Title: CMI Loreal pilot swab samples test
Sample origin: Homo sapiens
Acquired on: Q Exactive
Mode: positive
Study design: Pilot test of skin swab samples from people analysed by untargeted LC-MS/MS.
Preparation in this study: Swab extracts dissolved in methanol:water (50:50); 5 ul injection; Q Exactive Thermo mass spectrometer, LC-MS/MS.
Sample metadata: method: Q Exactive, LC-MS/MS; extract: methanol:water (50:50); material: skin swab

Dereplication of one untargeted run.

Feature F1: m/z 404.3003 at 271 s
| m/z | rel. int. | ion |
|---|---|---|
| 229.1434 | 100 | C12H21O4+ |
| 109.1013 | 77 | C8H13+ |
| 67.0546 | 44 | C5H7+ |
| 81.0701 | 31 | C6H9+ |
| 95.0856 | 29 | C7H11+ |
| 93.0699 | 28 | C7H9+ |
| 173.1174 | 25 | C9H17O3+ |
| 105.0701 | 25 | C8H9+ |
| 155.1068 | 25 | C9H15O2+ |
| 351.2533 | 24 | C21H35O4+ |
Annotation: Ion C21H42NO6+, likely [M+NH4]+ of C21H38O6; structure open. Confidence 0.97.

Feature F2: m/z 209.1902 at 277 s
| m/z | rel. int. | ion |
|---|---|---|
| 209.1901 | 100 | precursor |
| 153.1274 | 68 | C10H17O+ |
| 149.0598 | 60 |  |
| 125.0964 | 44 | C8H13O+ |
| 95.0856 | 43 | C7H11+ |
| 139.1232 | 38 |  |
| 135.1170 | 38 | C10H15+ |
| 105.0335 | 33 |  |
| 107.0855 | 29 | C8H11+ |
| 168.0768 | 27 |  |
Annotation: Ion formula C14H25O+; adduct and structure open. Confidence 1.00.
Ranked candidates for C14H26O2 [M+H-H2O]+: 0.30 2,4,7,9-Tetramethyl-5-decyne-4,7-diol, CC(C)CC(C)(O)C#CC(C)(O)CC(C)C | 0.70 none of these

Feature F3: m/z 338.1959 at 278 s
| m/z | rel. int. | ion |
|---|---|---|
| 137.0600 | 100 | C8H9O2+ |
| 321.1698 | 63 | C18H25O5+ |
| 303.1592 | 62 | C18H23O4+ |
| 109.0649 | 57 | C7H9O+ |
| 261.1487 | 36 | C16H21O3+ |
| 123.0804 | 26 | C8H11O+ |
| 163.0754 | 25 | C10H11O2+ |
| 151.0755 | 25 | C9H11O2+ |
| 259.1693 | 23 | C17H23O2+ |
| 304.1624 | 17 |  |
Annotation: Ion formula C18H28NO5+; adduct and structure open. Confidence 0.99.

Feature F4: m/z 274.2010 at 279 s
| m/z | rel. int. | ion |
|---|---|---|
| 141.0913 | 100 | C8H13O2+ |
| 123.0806 | 74 | C8H11O+ |
| 97.0648 | 42 | C6H9O+ |
| 95.0855 | 25 | C7H11+ |
| 81.0700 | 23 | C6H9+ |
| 142.0945 | 8 |  |
| 239.1640 | 7 | C14H23O3+ |
| 124.0839 | 6 |  |
| 257.1749 | 5 | C14H25O4+ |
| 99.0805 | 4 |  |
Annotation: Ion C14H28NO4+, likely [M+NH4]+ of C14H24O4; structure open. Confidence 0.99.

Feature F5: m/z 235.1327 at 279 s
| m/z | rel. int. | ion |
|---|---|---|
| 235.1326 | 100 | precursor |
| 57.0703 | 97 | C4H9+ |
| 179.0704 | 85 | C10H11O3+ |
| 172.9776 | 17 |  |
| 105.0337 | 12 | C7H5O+ |
| 217.1220 | 11 | C14H17O2+ |
| 161.0597 | 11 | C10H9O2+ |
| 105.0701 | 11 | C8H9+ |
| 90.9765 | 11 |  |
| 133.1014 | 10 | C10H13+ |
Annotation: Ion C14H19O3+, likely [M+H]+ of C14H18O3; structure open. Confidence 0.91.
Ranked candidates for C14H18O3 [M+H]+: 0.09 7-tert-butyl-5,8-dihydroxy-3,4-dihydro-2H-naphthalen-1-one, CC(C)(C)c1cc(O)c2c(c1O)C(=O)CCC2 | 0.04 1-(3-acetyl-5-tert-butyl-2-hydroxyphenyl)ethanone, CC(=O)c1cc(C(C)(C)C)cc(C(C)=O)c1O | 0.04 CC(C)(C)c1cc(C(=O)O)c(O)c2c1CCC2 | 0.83 none of these

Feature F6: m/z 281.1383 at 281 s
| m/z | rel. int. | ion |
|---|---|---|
| 163.0753 | 100 | C10H11O2+ |
| 105.0336 | 88 | C7H5O+ |
| 101.0598 | 64 | C5H9O2+ |
| 164.0788 | 15 |  |
| 106.0370 | 8 |  |
| 95.0855 | 4 |  |
| 102.0630 | 3 |  |
| 71.0858 | 3 |  |
| 81.0700 | 3 |  |
| 69.0702 | 3 |  |
Annotation: Ion C15H21O5+, likely [M+H]+ of C15H20O5; structure open. Likely class: Benzene and substituted derivatives. Confidence 0.95.

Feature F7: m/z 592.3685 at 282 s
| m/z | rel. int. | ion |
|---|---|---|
| 125.0962 | 100 | C8H13O+ |
| 227.1276 | 92 | C12H19O4+ |
| 189.1123 | 63 | C9H17O4+ |
| 97.1012 | 60 | C7H13+ |
| 387.2375 | 39 | C20H35O7+ |
| 171.1015 | 33 | C9H15O3+ |
| 245.1384 | 29 | C12H21O5+ |
| 369.2267 | 28 | C20H33O6+ |
| 55.0547 | 19 | C4H7+ |
| 415.2328 | 18 | C21H35O8+ |
Annotation: Ion C29H54NO11+, likely [M+NH4]+ of C29H50O11; structure open. Confidence 0.99.

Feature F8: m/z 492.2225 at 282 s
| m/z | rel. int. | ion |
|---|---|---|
| 149.0598 | 100 | C9H9O2+ |
| 163.0753 | 45 | C10H11O2+ |
| 59.0496 | 40 | C3H7O+ |
| 105.0336 | 28 | C7H5O+ |
| 149.0235 | 18 | C8H5O3+ |
| 193.0861 | 14 | C11H13O3+ |
| 117.0911 | 11 | C6H13O2+ |
| 150.0632 | 10 |  |
| 89.0597 | 8 | C4H9O2+ |
| 288.9221 | 5 |  |
Annotation: Ion C25H34NO9+, likely [M+NH4]+ of C25H30O9; structure open. Likely class: Benzene and substituted derivatives. Confidence 0.97.

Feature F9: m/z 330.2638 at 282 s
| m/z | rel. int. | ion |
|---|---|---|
| 149.0598 | 100 | C9H9O2+ |
| 109.1013 | 63 | C8H13+ |
| 81.0699 | 56 | C6H9+ |
| 67.0545 | 43 | C5H7+ |
| 277.2161 | 37 | C18H29O2+ |
| 93.0699 | 37 | C7H9+ |
| 95.0855 | 36 | C7H11+ |
| 69.0702 | 35 | C5H9+ |
| 135.1171 | 31 | C10H15+ |
| 173.1172 | 29 | C9H17O3+ |
Annotation: Ion formula C18H36NO4+; adduct and structure open. Confidence 1.00.

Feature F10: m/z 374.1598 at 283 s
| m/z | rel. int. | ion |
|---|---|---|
| 149.0598 | 100 | C9H9O2+ |
| 191.0705 | 59 | C11H11O3+ |
| 147.0443 | 43 | C9H7O2+ |
| 105.0335 | 27 | C7H5O+ |
| 163.0754 | 23 | C10H11O2+ |
| 179.0705 | 13 | C10H11O3+ |
| 150.0633 | 10 |  |
| 90.9766 | 9 |  |
| 81.0700 | 8 | C6H9+ |
| 95.0854 | 6 | C7H11+ |
Annotation: Ion C20H24NO6+, likely [M+NH4]+ of C20H20O6; structure open. Confidence 0.92.

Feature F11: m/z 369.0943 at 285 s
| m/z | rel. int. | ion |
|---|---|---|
| 217.0470 | 100 | C10H10NaO4+ |
| 149.0597 | 41 | C9H9O2+ |
| 105.0335 | 14 | C7H5O+ |
| 218.0504 | 10 |  |
| 150.0631 | 4 |  |
| 163.0754 | 4 |  |
| 369.0939 | 3 | precursor |
Annotation: Ion C18H18NaO7+, likely [M+Na]+ of C18H18O7; structure open. Likely class: Benzene and substituted derivatives. Another ion of the same compound would help confirm this. Confidence 0.93.

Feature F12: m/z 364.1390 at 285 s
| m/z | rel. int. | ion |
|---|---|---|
| 149.0598 | 100 | C9H9O2+ |
| 105.0336 | 49 | C7H5O+ |
| 181.0497 | 38 | C9H9O4+ |
| 150.0631 | 10 |  |
| 182.0531 | 4 |  |
| 106.0369 | 4 |  |
Annotation: Ion C18H22NO7+, likely [M+NH4]+ of C18H18O7; structure open. Likely class: Benzene and substituted derivatives. Confidence 0.99.

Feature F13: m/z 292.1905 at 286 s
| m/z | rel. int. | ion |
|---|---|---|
| 292.1904 | 100 | precursor |
| 176.1071 | 96 | C11H14NO+ |
| 71.0858 | 21 | C5H11+ |
| 232.1699 | 14 | C15H22NO+ |
| 194.1178 | 10 | C11H16NO2+ |
| 177.1104 | 9 |  |
| 93.0698 | 8 | C7H9+ |
| 99.0804 | 7 | C6H11O+ |
| 81.0700 | 7 | C6H9+ |
| 69.0701 | 6 | C5H9+ |
Annotation: Ion formula probably C17H26NO3+. Confidence 0.68.

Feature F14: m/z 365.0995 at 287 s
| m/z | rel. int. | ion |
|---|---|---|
| 365.0994 | 100 | precursor |
| 149.0598 | 84 | C9H9O2+ |
| 105.0335 | 35 | C7H5O+ |
| 181.0495 | 29 | C9H9O4+ |
| 150.0631 | 9 |  |
| 182.0534 | 6 |  |
| 106.0369 | 5 |  |
| 90.9764 | 4 |  |
| 99.0802 | 4 | C6H11O+ |
| 57.0703 | 4 | C4H9+ |
Annotation: Ion C19H18NaO6+, likely [M+Na]+ of C19H18O6; structure open. Likely class: Benzene and substituted derivatives. Another ion of the same compound would help confirm this. Confidence 0.92.

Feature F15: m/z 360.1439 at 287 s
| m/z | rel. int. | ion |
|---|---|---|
| 149.0598 | 100 | C9H9O2+ |
| 133.0286 | 16 | C8H5O2+ |
| 105.0336 | 15 | C7H5O+ |
| 177.0548 | 15 | C10H9O3+ |
| 163.0752 | 14 | C10H11O2+ |
| 150.0630 | 9 |  |
| 189.1122 | 4 |  |
| 179.0708 | 3 |  |
| 109.1012 | 3 |  |
Annotation: Ion C19H22NO6+, likely [M+NH4]+ of C19H18O6; structure open. Likely class: Benzene and substituted derivatives. Confidence 0.99.
Ranked candidates for C19H18O6 [M+NH4]+: 0.10 2-[2-(2-oxo-2-phenylacetyl)oxyethoxy]ethyl benzoate, O=C(OCCOCCOC(=O)c1ccccc1)C(=O)c1ccccc1 | 0.04 O=Cc1ccc(C(=O)OCCOCCOC(=O)c2ccccc2)cc1 (in silico) | 0.86 none of these

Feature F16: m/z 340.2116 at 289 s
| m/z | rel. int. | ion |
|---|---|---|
| 221.1171 | 100 | C13H17O3+ |
| 287.1640 | 87 | C18H23O3+ |
| 305.1745 | 73 | C18H25O4+ |
| 85.0648 | 64 | C5H9O+ |
| 57.0703 | 55 | C4H9+ |
| 323.1850 | 52 | C18H27O5+ |
| 259.1689 | 44 | C17H23O2+ |
| 153.0910 | 30 | C9H13O2+ |
| 288.1671 | 26 |  |
| 90.9765 | 21 |  |
Annotation: Ion formula C18H30NO5+; adduct and structure open. Confidence 0.99.

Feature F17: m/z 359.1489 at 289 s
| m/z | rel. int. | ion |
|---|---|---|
| 163.0753 | 100 | C10H11O2+ |
| 179.0704 | 84 | C10H11O3+ |
| 105.0336 | 78 | C7H5O+ |
| 121.0285 | 69 | C7H5O2+ |
| 149.0598 | 28 | C9H9O2+ |
| 164.0788 | 11 |  |
| 180.0737 | 10 |  |
| 189.1123 | 9 | C9H17O4+ |
| 109.1013 | 8 | C8H13+ |
| 125.0962 | 6 | C8H13O+ |
Annotation: Ion C20H23O6+, likely [M+H]+ of C20H22O6; structure open. Likely class: Benzene and substituted derivatives. Confidence 0.99.

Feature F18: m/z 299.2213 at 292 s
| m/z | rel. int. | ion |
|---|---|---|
| 281.2111 | 100 | C17H29O3+ |
| 263.2006 | 60 | C17H27O2+ |
| 105.0336 | 29 | C7H5O+ |
| 282.2145 | 28 |  |
| 151.1118 | 27 | C10H15O+ |
| 163.0753 | 24 | C10H11O2+ |
| 71.0858 | 23 | C5H11+ |
| 99.0804 | 20 | C6H11O+ |
| 81.0700 | 15 | C6H9+ |
| 93.0698 | 15 | C7H9+ |
Annotation: Ion C17H31O4+, likely [M+H]+ of C17H30O4; structure open. Confidence 0.85.

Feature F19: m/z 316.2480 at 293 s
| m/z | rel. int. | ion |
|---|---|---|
| 281.2110 | 100 | C17H29O3+ |
| 163.0753 | 41 | C10H11O2+ |
| 263.2003 | 35 | C17H27O2+ |
| 105.0336 | 23 | C7H5O+ |
| 282.2144 | 17 |  |
| 71.0859 | 15 | C5H11+ |
| 274.1801 | 14 |  |
| 99.0804 | 12 | C6H11O+ |
| 151.1118 | 10 | C10H15O+ |
| 149.0595 | 10 | C9H9O2+ |
Annotation: Ion C17H34NO4+, likely [M+NH4]+ of C17H30O4; structure open. Confidence 0.96.

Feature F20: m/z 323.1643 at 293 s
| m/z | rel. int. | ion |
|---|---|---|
| 176.0833 | 100 | C11H12O2+• |
| 323.1642 | 61 | precursor |
| 133.0650 | 56 | C9H9O+ |
| 151.0754 | 55 | C9H11O2+ |
| 107.0491 | 41 | C7H7O+ |
| 177.0921 | 23 | C11H13O2+ |
| 161.0595 | 17 | C10H9O2+ |
| 147.0806 | 17 | C10H11O+ |
| 185.0967 | 16 | C13H13O+ |
| 259.1690 | 12 |  |
Annotation: Level 4: C21H23O3+.

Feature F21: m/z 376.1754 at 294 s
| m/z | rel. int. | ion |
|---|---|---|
| 179.0704 | 100 | C10H11O3+ |
| 163.0753 | 95 | C10H11O2+ |
| 121.0285 | 46 | C7H5O2+ |
| 105.0335 | 40 | C7H5O+ |
| 180.0737 | 13 |  |
| 164.0786 | 12 |  |
| 201.1489 | 4 |  |
| 122.0319 | 3 |  |
Annotation: Ion C20H26NO6+, likely [M+NH4]+ of C20H22O6; structure open. Likely class: Benzene and substituted derivatives. Confidence 0.99.

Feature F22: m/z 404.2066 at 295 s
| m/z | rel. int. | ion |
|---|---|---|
| 163.0752 | 100 | C10H11O2+ |
| 179.0705 | 97 | C10H11O3+ |
| 201.1490 | 48 | C11H21O3+ |
| 105.0336 | 47 | C7H5O+ |
| 149.1327 | 37 | C11H17+ |
| 123.0805 | 36 | C8H11O+ |
| 149.0598 | 34 | C9H9O2+ |
| 81.0701 | 33 | C6H9+ |
| 369.2266 | 31 |  |
| 243.1227 | 29 | C12H19O5+ |
Annotation: Ion formula C22H30NO6+; adduct and structure open. Confidence 0.99.

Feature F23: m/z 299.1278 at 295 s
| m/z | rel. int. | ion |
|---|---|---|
| 105.0336 | 100 | C7H5O+ |
| 163.0753 | 87 | C10H11O2+ |
| 164.0788 | 15 |  |
| 91.0542 | 14 | C7H7+ |
| 281.2111 | 10 |  |
| 263.2003 | 7 |  |
| 60.0448 | 6 |  |
| 69.0702 | 6 | C5H9+ |
| 104.0705 | 6 |  |
| 106.0370 | 6 |  |
Annotation: Ion C18H19O4+, likely [M+H]+ of C18H18O4; structure open. Confidence 0.95.

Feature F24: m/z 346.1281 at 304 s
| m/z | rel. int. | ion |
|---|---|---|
| 149.0598 | 100 | C9H9O2+ |
| 105.0335 | 16 | C7H5O+ |
| 150.0631 | 11 |  |
| 163.0753 | 4 |  |
| 163.0390 | 4 |  |
Annotation: Ion C18H20NO6+, likely [M+NH4]+ of C18H16O6; structure open. Likely class: Benzene and substituted derivatives. Confidence 0.99.

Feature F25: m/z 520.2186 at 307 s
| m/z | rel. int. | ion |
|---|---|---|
| 149.0598 | 100 | C9H9O2+ |
| 193.0863 | 12 | C11H13O3+ |
| 105.0335 | 12 | C7H5O+ |
| 150.0631 | 10 |  |
| 99.0440 | 5 | C5H7O2+ |
| 184.0735 | 5 |  |
| 104.1070 | 4 |  |
| 337.1279 | 3 |  |
Annotation: Ion C26H34NO10+, likely [M+NH4]+ of C26H30O10; structure open. Likely class: Benzene and substituted derivatives. Confidence 0.97.
Ranked candidates for C26H30O10 [M+NH4]+: 0.23 O=C(CCC(=O)OCCOCCOC(=O)c1ccccc1)OCCOCCOC(=O)c1ccccc1 (in silico) | 0.77 none of these

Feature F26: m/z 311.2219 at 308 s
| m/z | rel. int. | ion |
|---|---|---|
| 293.2110 | 100 | C18H29O3+ |
| 163.0753 | 70 | C10H11O2+ |
| 105.0336 | 55 | C7H5O+ |
| 83.0856 | 24 | C6H11+ |
| 95.0855 | 23 | C7H11+ |
| 294.2138 | 22 |  |
| 115.0755 | 22 | C6H11O2+ |
| 67.0545 | 21 | C5H7+ |
| 109.1014 | 21 | C8H13+ |
| 81.0700 | 21 | C6H9+ |
Annotation: Ion formula C18H31O4+; adduct and structure open. Confidence 0.98.

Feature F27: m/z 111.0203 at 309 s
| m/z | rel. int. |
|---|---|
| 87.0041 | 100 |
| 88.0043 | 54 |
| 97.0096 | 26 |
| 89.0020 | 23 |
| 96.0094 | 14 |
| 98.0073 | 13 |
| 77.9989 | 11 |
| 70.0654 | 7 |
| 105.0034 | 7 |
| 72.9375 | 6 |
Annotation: Unknown.

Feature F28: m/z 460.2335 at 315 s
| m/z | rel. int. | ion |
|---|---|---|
| 119.0857 | 100 | C9H11+ |
| 149.0598 | 98 | C9H9O2+ |
| 105.0336 | 67 | C7H5O+ |
| 277.1432 | 45 | C16H21O4+ |
| 233.1173 | 40 | C14H17O3+ |
| 163.0754 | 36 | C10H11O2+ |
| 135.0807 | 18 | C9H11O+ |
| 251.1284 | 16 | C14H19O4+ |
| 107.0855 | 12 | C8H11+ |
| 169.1014 | 11 | C13H13+ |
Annotation: Ion C25H34NO7+, likely [M+NH4]+ of C25H30O7; structure open. Confidence 0.92.

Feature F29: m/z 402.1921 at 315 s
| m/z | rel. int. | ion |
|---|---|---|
| 149.0599 | 100 | C9H9O2+ |
| 163.0753 | 93 | C10H11O2+ |
| 105.0336 | 90 | C7H5O+ |
| 147.0442 | 50 | C9H7O2+ |
| 283.2628 | 36 |  |
| 74.0967 | 15 |  |
| 221.0810 | 15 | C12H13O4+ |
| 205.0863 | 14 | C12H13O3+ |
| 164.0790 | 13 |  |
| 83.0493 | 13 | C5H7O+ |
Annotation: Ion C22H28NO6+, likely [M+NH4]+ of C22H24O6; structure open. Confidence 0.93.

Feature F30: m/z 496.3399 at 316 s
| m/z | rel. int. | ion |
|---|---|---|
| 184.0736 | 100 | C5H15NO4P+ |
| 104.1070 | 98 | C5H14NO+ |
| 86.0965 | 20 | C5H12N+ |
| 60.0812 | 7 | C3H10N+ |
| 105.1105 | 7 |  |
| 496.3406 | 7 | precursor |
| 124.9999 | 6 | C2H6O4P+ |
| 185.0768 | 5 |  |
Annotation: lysophosphatidylcholine; LPC 16:0; C24H50NO7P; [M+H]+.

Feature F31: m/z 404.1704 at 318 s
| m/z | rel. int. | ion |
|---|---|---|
| 149.0598 | 100 | C9H9O2+ |
| 105.0336 | 62 | C7H5O+ |
| 221.0807 | 11 | C12H13O4+ |
| 177.0548 | 10 | C10H9O3+ |
| 150.0631 | 9 |  |
| 106.0369 | 4 |  |
Annotation: Ion C21H26NO7+, likely [M+NH4]+ of C21H22O7; structure open. Confidence 0.96.
Ranked candidates for C21H22O7 [M+NH4]+: 0.44 O=C(OCCOCCOCCOC(=O)c1ccccc1)C(=O)c1ccccc1 | 0.08 CC(OC(=O)c1ccccc1)C(=O)OCCOCCOC(=O)c1ccccc1 (in silico) | 0.48 none of these

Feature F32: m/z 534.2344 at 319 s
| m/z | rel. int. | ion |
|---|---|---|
| 149.0598 | 100 | C9H9O2+ |
| 193.0863 | 15 | C11H13O3+ |
| 105.0335 | 12 | C7H5O+ |
| 150.0631 | 10 |  |
| 113.0598 | 4 | C6H9O2+ |
Annotation: Ion C27H36NO10+, likely [M+NH4]+ of C27H32O10; structure open. Likely class: Benzene and substituted derivatives. Confidence 0.97.
Ranked candidates for C27H32O10 [M+NH4]+: 0.20 O=C(CCCC(=O)OCCOCCOC(=O)c1ccccc1)OCCOCCOC(=O)c1ccccc1 (in silico) | 0.80 none of these

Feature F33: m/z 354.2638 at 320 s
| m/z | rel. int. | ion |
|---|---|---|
| 291.1952 | 100 | C18H27O3+ |
| 193.1225 | 30 | C12H17O2+ |
| 292.1984 | 26 |  |
| 109.1015 | 15 | C8H13+ |
| 81.0702 | 14 | C6H9+ |
| 95.0856 | 14 | C7H11+ |
| 67.0547 | 13 | C5H7+ |
| 107.0858 | 13 | C8H11+ |
| 171.1022 | 12 | C9H15O3+ |
| 165.0915 | 11 | C10H13O2+ |
Annotation: Ion C20H36NO4+, likely [M+NH4]+ of C20H32O4; structure open. Likely class: Fatty Acyls. Confidence 0.95.
Ranked candidates for C20H32O4 [M+NH4]+: 0.11 CCCCCc1ccc(C(=O)CCCCCCCC(=O)OCC)o1 (in silico) | 0.89 none of these

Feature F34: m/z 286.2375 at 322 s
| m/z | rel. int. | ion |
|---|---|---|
| 251.2004 | 100 | C16H27O2+ |
| 269.2110 | 38 | C16H29O3+ |
| 141.1277 | 34 | C9H17O+ |
| 57.0703 | 32 | C4H9+ |
| 71.0858 | 25 | C5H11+ |
| 164.0789 | 22 |  |
| 252.2041 | 21 |  |
| 81.0700 | 21 | C6H9+ |
| 105.0336 | 20 | C7H5O+ |
| 233.1900 | 19 | C16H25O+ |
Annotation: Ion formula C16H32NO3+; adduct and structure open. Confidence 1.00.

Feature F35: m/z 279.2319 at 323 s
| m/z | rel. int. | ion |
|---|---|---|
| 81.0700 | 100 | C6H9+ |
| 95.0855 | 96 | C7H11+ |
| 67.0545 | 76 | C5H7+ |
| 109.1013 | 54 | C8H13+ |
| 123.1169 | 26 | C9H15+ |
| 279.2318 | 20 | precursor |
| 121.1012 | 19 | C9H13+ |
| 93.0699 | 18 | C7H9+ |
| 107.0856 | 18 | C8H11+ |
| 137.1328 | 17 | C10H17+ |
Annotation: Ion formula C18H31O2+; adduct and structure open. Likely class: Fatty Acyls. Confidence 1.00.

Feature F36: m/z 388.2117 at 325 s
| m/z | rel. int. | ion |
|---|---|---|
| 163.0753 | 100 | C10H11O2+ |
| 105.0336 | 33 | C7H5O+ |
| 164.0789 | 12 |  |
| 74.0966 | 6 | C4H12N+ |
Annotation: Ion formula C22H30NO5+; adduct and structure open. Confidence 0.90.

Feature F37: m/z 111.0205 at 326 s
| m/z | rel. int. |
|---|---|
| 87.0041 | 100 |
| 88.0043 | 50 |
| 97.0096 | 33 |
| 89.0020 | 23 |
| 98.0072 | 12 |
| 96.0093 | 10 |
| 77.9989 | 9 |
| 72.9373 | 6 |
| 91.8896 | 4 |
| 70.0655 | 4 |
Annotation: Unassigned.

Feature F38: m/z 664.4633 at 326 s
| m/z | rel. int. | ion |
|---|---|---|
| 89.0597 | 100 | C4H9O2+ |
| 57.0703 | 53 | C4H9+ |
| 133.0861 | 47 | C6H13O3+ |
| 277.2161 | 22 | C18H29O2+ |
| 87.0440 | 19 | C4H7O2+ |
| 121.0649 | 19 | C8H9O+ |
| 233.1900 | 19 | C16H25O+ |
| 147.0805 | 12 | C10H11O+ |
| 165.0911 | 8 | C10H13O2+ |
| 177.1125 | 7 | C8H17O4+ |
Annotation: Ion C34H66NO11+, likely [M+NH4]+ of C34H62O11; structure open. Confidence 0.97.
Ranked candidates for C34H62O11 [M+NH4]+: 0.48 Oxtoxynol-10, CC(C)(C)CC(C)(C)c1ccc(OCCOCCOCCOCCOCCOCCOCCOCCOCCOCCO)cc1 | 0.10 CCCCCCCCc1ccc(OCCOCCOCCOCCOCCOCCOCCOCCOCCOCCO)cc1 | 0.42 none of these
